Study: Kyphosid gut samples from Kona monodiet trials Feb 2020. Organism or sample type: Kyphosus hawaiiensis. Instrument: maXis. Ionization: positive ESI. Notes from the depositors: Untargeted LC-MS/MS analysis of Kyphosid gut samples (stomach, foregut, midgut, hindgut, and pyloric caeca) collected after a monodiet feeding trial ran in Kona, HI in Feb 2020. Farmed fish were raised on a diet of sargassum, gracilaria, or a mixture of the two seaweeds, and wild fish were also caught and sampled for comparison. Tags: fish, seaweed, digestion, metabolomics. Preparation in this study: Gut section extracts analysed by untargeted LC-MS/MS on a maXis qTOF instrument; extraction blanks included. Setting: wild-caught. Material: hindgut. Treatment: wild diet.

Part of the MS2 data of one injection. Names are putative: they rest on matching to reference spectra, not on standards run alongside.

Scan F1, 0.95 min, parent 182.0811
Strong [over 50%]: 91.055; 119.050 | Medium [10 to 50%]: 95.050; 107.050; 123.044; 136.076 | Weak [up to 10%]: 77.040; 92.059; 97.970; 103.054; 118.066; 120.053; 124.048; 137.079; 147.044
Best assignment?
Fragment formulas: 136.076 C8H10NO+, 123.044 C7H7O2+, 119.050 C8H7O+, 107.050 C7H7O+, 95.050 C6H7O+, 91.055 C7H7+. [M+H]+ of Tyrosine (C9H11NO3); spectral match. NC(Cc1ccc(O)cc1)C(=O)O

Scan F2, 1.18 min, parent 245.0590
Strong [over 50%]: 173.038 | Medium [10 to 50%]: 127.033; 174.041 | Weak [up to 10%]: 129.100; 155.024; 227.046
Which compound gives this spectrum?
Likely formula C9H12N2O4S ([M+H]+, ion C9H13N2O4S+).

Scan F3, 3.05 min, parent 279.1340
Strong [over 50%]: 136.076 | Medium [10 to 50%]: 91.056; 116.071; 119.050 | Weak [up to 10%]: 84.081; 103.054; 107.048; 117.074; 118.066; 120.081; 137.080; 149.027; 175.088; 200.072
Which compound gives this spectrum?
tyrosyl-proline, NC(Cc1ccc(O)cc1)C(=O)N1CCCC1C(=O)O or a close isomer (C14H18N2O4, [M+H]+). Class: Carboxylic acids and derivatives.
Possible structures for C14H18N2O4 [M+H]+ (probability): tyrosyl-proline, NC(Cc1ccc(O)cc1)C(=O)N1CCCC1C(=O)O 0.94; not listed 0.06
